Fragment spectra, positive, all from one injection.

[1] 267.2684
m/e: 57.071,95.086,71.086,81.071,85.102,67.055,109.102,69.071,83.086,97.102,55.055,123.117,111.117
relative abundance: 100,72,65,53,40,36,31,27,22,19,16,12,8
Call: Ion formula C18H35O+; adduct and structure open. Class: Fatty Acyls. Estimated probability 1.00. RT = 0.2 min.
Peak assignments: 123.117: C9H15+ | 111.117: C8H15+ | 109.102: C8H13+ | 97.102: C7H13+ | 95.086: C7H11+ | 85.102: C6H13+ | 83.086: C6H11+ | 81.071: C6H9+ | 71.086: C5H11+ | 69.071: C5H9+ | 67.055: C5H7+ | 57.071: C4H9+ | 55.055: C4H7+

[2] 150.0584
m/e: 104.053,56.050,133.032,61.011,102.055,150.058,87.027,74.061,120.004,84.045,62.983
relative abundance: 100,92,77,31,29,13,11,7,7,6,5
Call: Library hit: Methionine; C5H11NO2S; [M+H]+; CSCCC(N)C(=O)O. Belongs to Organic acids and derivatives / Carboxylic acids and derivatives. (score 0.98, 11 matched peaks). RT = 0.6 min.
Peak assignments: 150.058: precursor | 133.032: C5H9O2S+ (loss of NH3) | 104.053: C4H10NS+ (loss of CH2O2) | 102.055: C4H8NO2+ (loss of CH4S) | 87.027: C4H7S+ (loss of CH5NO2) | 84.045: C4H6NO+ (loss of CH6OS) | 74.061: C3H8NO+ (loss of C2H4OS) | 61.011: C2H5S+ (loss of C3H7NO2) | 56.050: C3H6N+ (loss of C2H6O2S)

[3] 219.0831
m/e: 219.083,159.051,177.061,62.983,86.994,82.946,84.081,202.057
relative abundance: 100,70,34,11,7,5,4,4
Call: No confident match or formula. RT = 0.6 min

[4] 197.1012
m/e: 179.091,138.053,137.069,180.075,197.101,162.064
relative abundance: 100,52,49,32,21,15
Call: Level 2: Arginine | C6H14N4O2 | [M+Na]+ | N=C(N)NCCCC(N)C(=O)O. Class: Carboxylic acids and derivatives. RT = 0.6 min.
Peak assignments: 197.101: precursor | 180.075: C6H11N3NaO2+ (loss of NH3) | 179.091: C6H12N4NaO+ (loss of H2O) | 138.053: C5H9NNaO2+ (loss of CH5N3) | 137.069: C5H10N2NaO+ (loss of CH4N2O)

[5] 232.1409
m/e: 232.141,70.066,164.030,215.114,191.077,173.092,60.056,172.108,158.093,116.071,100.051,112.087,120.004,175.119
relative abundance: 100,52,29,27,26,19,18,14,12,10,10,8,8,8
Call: Likely formula C8H17N5O3 ([M+H]+, ion C8H18N5O3+). Class: Carboxylic acids and derivatives. Estimated probability 0.99. RT = 0.6 min.
Ranked candidates for C8H17N5O3 [M+H]+: Gly-Arg, N=C(N)NCCCC(NC(=O)CN)C(=O)O (0.25) | Arginylglycine, N=C(N)NCCCC(N)C(=O)NCC(=O)O (0.07) | not listed (0.68)
Peak assignments: 232.141: precursor | 215.114: C8H15N4O3+ (loss of NH3) | 175.119: C6H15N4O2+ (loss of C2H3NO) | 173.092: C7H13N2O3+ (loss of CH5N3) | 172.108: C7H14N3O2+ (loss of CH4N2O) | 158.093: C6H12N3O2+ (loss of C2H6N2O) | 116.071: C5H10NO2+ | 112.087: C5H10N3+ | 100.051: C3H6N3O+ | 70.066: C4H8N+

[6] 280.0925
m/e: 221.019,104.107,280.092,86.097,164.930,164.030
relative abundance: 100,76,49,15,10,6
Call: [M+Na]+ of C8H20NO6P: Glycero-3-phosphocholine, C[N+](C)(C)CCOP(=O)([O-])OCC(O)CO. Class: Glycerophospholipids. Estimated probability 0.97. RT = 0.6 min.
Ranked candidates for C8H20NO6P [M+Na]+: Glycero-3-phosphocholine, C[N+](C)(C)CCOP(=O)([O-])OCC(O)CO (0.97) | not listed (0.03)
Peak assignments: 280.092: precursor | 221.019: C5H11NaO6P+ (loss of C3H9N) | 104.107: C5H14NO+ choline | 86.097: C5H12N+

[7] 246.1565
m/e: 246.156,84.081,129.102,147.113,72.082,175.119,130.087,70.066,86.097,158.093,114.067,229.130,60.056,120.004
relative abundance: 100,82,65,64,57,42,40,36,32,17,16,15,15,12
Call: Likely formula C9H19N5O3 ([M+H]+, ion C9H20N5O3+). Class: Carboxylic acids and derivatives. Estimated probability 0.98. RT = 0.6 min.
Ranked candidates for C9H19N5O3 [M+H]+: alanylarginine, CC(N)C(=O)NC(CCCN=C(N)N)C(=O)O (0.22) | Arginylalanine, CC(NC(=O)C(N)CCCNC(=N)N)C(=O)O (0.13) | not listed (0.65)
Peak assignments: 246.156: precursor | 229.130: C9H17N4O3+ (loss of NH3) | 175.119: C6H15N4O2+ (loss of C3H5NO) | 158.093: C6H12N3O2+ (loss of C3H8N2O) | 147.113: C6H15N2O2+ (loss of C3H5N3O) | 130.087: C6H12NO2+ | 129.102: C6H13N2O+ | 114.067: C4H8N3O+ | 86.097: C5H12N+ | 84.081: C5H10N+ | 72.082: C4H10N+ | 70.066: C4H8N+

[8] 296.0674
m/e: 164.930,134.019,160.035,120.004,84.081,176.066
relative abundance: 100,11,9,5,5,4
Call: Not annotated. RT = 0.6 min

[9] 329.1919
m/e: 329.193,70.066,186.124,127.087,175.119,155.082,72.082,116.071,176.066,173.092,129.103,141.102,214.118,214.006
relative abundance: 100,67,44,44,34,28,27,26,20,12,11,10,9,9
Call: Likely formula C13H24N6O4 ([M+H]+, ion C13H25N6O4+). Class: Polypeptides. Estimated probability 0.97. RT = 0.6 min.
Ranked candidates for C13H24N6O4 [M+H]+: H-Gly-Pro-Arg-OH, NCC(=O)N1CCCC1C(=O)NC(CCCN=C(N)N)C(=O)O (0.42) | prolylglycylarginine, NC(N)=NCCCC(NC(=O)CNC(=O)C1CCCN1)C(=O)O (0.04) | not listed (0.54)
Peak assignments: 329.193: precursor | 214.118: C7H14N6O2+• | 186.124: C8H16N3O2+ | 175.119: C6H15N4O2+ | 173.092: C7H13N2O3+ | 155.082: C7H11N2O2+ | 141.102: C7H13N2O+ | 129.103: C6H13N2O+ | 127.087: C6H11N2O+ | 116.071: C5H10NO2+ | 72.082: C4H10N+ | 70.066: C4H8N+

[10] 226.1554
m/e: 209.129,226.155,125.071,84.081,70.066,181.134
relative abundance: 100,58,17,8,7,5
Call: Likely formula C11H19N3O2 ([M+H]+, ion C11H20N3O2+). Class: Carboxylic acids and derivatives. Estimated probability 0.81. RT = 0.7 min.
Ranked candidates for C11H19N3O2 [M+H]+: NCCCCC1NC(=O)C2CCCN2C1=O (0.30) | not listed (0.70)
Peak assignments: 226.155: precursor | 209.129: C11H17N2O2+ (loss of NH3) | 181.134: C10H17N2O+ (loss of CH3NO) | 125.071: C6H9N2O+ | 84.081: C5H10N+ | 70.066: C4H8N+

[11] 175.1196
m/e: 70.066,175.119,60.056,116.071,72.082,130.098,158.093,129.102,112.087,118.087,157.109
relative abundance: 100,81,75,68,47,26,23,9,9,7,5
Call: Arginine, C6H14N4O2, [M+H]+, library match (level 2). SMILES N=C(N)NCCCC(N)C(=O)O. Belongs to Carboxylic acids and derivatives. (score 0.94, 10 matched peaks) May be an in-source fragment of scan 7. RT = 0.7 min.
Peak assignments: 175.119: precursor | 158.093: C6H12N3O2+ (loss of NH3) | 157.109: C6H13N4O+ (loss of H2O) | 130.098: C5H12N3O+ (loss of CH3NO) | 116.071: C5H10NO2+ (loss of CH5N3) | 112.087: C5H10N3+ (loss of CH5NO2) | 72.082: C4H10N+ | 70.066: C4H8N+

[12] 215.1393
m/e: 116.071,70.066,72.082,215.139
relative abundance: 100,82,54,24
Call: Neutral formula C10H18N2O3 ([M+H]+); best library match Valylproline, SMILES CC(C)C(N)C(=O)N1CCCC1C(=O)O. Belongs to Organic acids and derivatives > Carboxylic acids and derivatives. RT = 0.7 min.
Peak assignments: 215.139: precursor | 116.071: C5H10NO2+ (loss of C5H9NO) | 72.082: C4H10N+ valine immonium | 70.066: C4H8N+ pyrrolinium (proline/pyrrolidine immonium)

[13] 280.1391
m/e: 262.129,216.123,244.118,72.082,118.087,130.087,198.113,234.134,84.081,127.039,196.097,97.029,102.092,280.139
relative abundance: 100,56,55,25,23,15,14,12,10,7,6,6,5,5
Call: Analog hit: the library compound | CC(C)CC(NC(C=O)C(O)C(O)C(O)CO)C(=O)O | [M+H]+ | delta -14.0157 | -CH2. Formula C11H21NO7, [M+H]+. Reads as one CH2 fewer (demethylated form or lower homolog). Treat the relationship as a lead only. RT = 0.8 min.
Peak assignments: 280.139: precursor | 262.129: C11H20NO6+ (loss of H2O) | 244.118: C11H18NO5+ (loss of 2 H2O) | 234.134: C10H20NO5+ (loss of CH2O2) | 216.123: C10H18NO4+ (loss of CH2O2 + H2O) | 198.113: C10H16NO3+ (loss of CH6O4) | 196.097: C10H14NO3+ (loss of CH8O4) | 127.039: C6H7O3+ | 118.087: C5H12NO2+ | 97.029: C5H5O2+ | 72.082: C4H10N+

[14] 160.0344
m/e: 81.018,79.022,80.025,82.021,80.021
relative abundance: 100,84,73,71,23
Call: Not annotated. RT = 0.8 min

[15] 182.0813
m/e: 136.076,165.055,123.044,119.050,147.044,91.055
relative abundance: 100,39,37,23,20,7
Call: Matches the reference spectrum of Tyrosine. Formula C9H11NO3, ion [M+H]+, structure NC(Cc1ccc(O)cc1)C(=O)O. Compound class: Organic acids and derivatives / Carboxylic acids and derivatives. RT = 0.8 min.
Peak assignments: 165.055: C9H9O3+ (loss of NH3) | 147.044: C9H7O2+ (loss of H2O + NH3) | 136.076: C8H10NO+ (loss of CH2O2) | 123.044: C7H7O2+ (loss of C2H5NO) | 119.050: C8H7O+ (loss of CH5NO2) | 91.055: C7H7+ (loss of C2H5NO3)

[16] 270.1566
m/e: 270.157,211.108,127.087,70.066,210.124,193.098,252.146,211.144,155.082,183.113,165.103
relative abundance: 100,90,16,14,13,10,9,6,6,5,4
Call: Likely formula C11H19N5O3 ([M+H]+, ion C11H20N5O3+). Class: Carboxylic acids and derivatives. Estimated probability 0.92. RT = 0.8 min.
Ranked candidates for C11H19N5O3 [M+H]+: N=C(N)NCCCC1NC(=O)C2CC(O)CN2C1=O (in silico) (0.17) | not listed (0.83)
Peak assignments: 270.157: precursor | 252.146: C11H18N5O2+ (loss of H2O) | 211.108: C10H15N2O3+ (loss of CH5N3) | 210.124: C10H16N3O2+ (loss of CH4N2O) | 193.098: C10H13N2O2+ (loss of CH7N3O) | 183.113: C9H15N2O2+ (loss of C2H5N3O) | 165.103: C9H13N2O+ | 155.082: C7H11N2O2+ | 127.087: C6H11N2O+ | 70.066: C4H8N+

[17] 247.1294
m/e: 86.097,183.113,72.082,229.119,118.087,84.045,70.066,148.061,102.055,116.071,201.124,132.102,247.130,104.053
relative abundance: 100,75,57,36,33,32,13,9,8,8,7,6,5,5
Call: Likely formula C10H18N2O5 ([M+H]+, ion C10H19N2O5+). Class: Carboxylic acids and derivatives. Estimated probability 1.00. RT = 0.9 min.
Ranked candidates for C10H18N2O5 [M+H]+: H-glu-val-oh, CC(C)C(NC(=O)C(N)CCC(=O)O)C(=O)O (0.42) | gamma-glutamylvaline, CC(C)C(NC(=O)CCC(N)C(=O)O)C(=O)O (0.11) | not listed (0.47)
Peak assignments: 247.130: precursor | 229.119: C10H17N2O4+ (loss of H2O) | 201.124: C9H17N2O3+ (loss of CH2O2) | 183.113: C9H15N2O2+ (loss of CH2O2 + H2O) | 148.061: C5H10NO4+ (loss of C5H9NO) | 132.102: C6H14NO2+ | 118.087: C5H12NO2+ | 116.071: C5H10NO2+ | 102.055: C4H8NO2+ | 86.097: C5H12N+ | 84.045: C4H6NO+ | 72.082: C4H10N+ | 70.066: C4H8N+

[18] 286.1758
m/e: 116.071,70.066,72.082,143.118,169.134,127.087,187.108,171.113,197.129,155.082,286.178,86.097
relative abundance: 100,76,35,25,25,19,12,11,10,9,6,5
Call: Likely formula C13H23N3O4 ([M+H]+, ion C13H24N3O4+). Class: Carboxylic acids and derivatives. Estimated probability 0.96. RT = 0.9 min.
Ranked candidates for C13H23N3O4 [M+H]+: Ala-Val-Pro, CC(N)C(=O)NC(C(=O)N1CCCC1C(=O)O)C(C)C (0.51) | Val-Ala-Pro, CC(NC(=O)C(N)C(C)C)C(=O)N1CCCC1C(=O)O (0.04) | CC(C)CC(N)C(=O)NCC(=O)N1CCCC1C(=O)O (0.04) | not listed (0.41)
Peak assignments: 286.178: precursor | 197.129: C10H17N2O2+ (loss of C3H7NO2) | 187.108: C8H15N2O3+ (loss of C5H9NO) | 171.113: C8H15N2O2+ | 169.134: C9H17N2O+ | 155.082: C7H11N2O2+ | 143.118: C7H15N2O+ | 127.087: C6H11N2O+ | 116.071: C5H10NO2+ | 86.097: C5H12N+ | 72.082: C4H10N+ | 70.066: C4H8N+

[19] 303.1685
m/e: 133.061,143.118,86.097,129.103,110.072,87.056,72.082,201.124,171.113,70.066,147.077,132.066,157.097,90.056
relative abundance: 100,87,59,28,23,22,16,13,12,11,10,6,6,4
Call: Likely formula C12H22N4O5 ([M+H]+, ion C12H23N4O5+). Class: Polypeptides. Estimated probability 0.95. RT = 0.9 min.
Peak assignments: 201.124: C9H17N2O3+ | 171.113: C8H15N2O2+ | 157.097: C7H13N2O2+ | 147.077: C5H11N2O3+ | 143.118: C7H15N2O+ | 133.061: C4H9N2O3+ | 132.066: C5H10NO3+ | 129.103: C6H13N2O+ | 110.072: C5H8N3+ | 90.056: C3H8NO2+ | 87.056: C3H7N2O+ | 86.097: C5H12N+ | 72.082: C4H10N+ | 70.066: C4H8N+

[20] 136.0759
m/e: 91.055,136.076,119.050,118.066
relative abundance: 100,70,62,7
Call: Ion formula C8H10NO+; adduct and structure open. Possibly formed in the source. Estimated probability 1.00. RT = 0.9 min.
Peak assignments: 136.076: precursor | 119.050: C8H7O+ (loss of NH3) | 118.066: C8H8N+ (loss of H2O) | 91.055: C7H7+ (loss of CH3NO)

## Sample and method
Organism or sample type: Bacteroides thetaiotaomicron
Mass spectrometer: Q Exactive
Preparation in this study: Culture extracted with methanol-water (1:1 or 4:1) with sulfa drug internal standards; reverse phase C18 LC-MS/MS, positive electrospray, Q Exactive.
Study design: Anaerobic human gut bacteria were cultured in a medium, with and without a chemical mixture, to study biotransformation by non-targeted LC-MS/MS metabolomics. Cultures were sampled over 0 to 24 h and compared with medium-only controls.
Sample: time: 24 h; treatment: chemical mixture added; extract: methanol-water 1:1; strain: VPI-5482; method: C18 reverse phase, positive ESI, Q Exactive
Data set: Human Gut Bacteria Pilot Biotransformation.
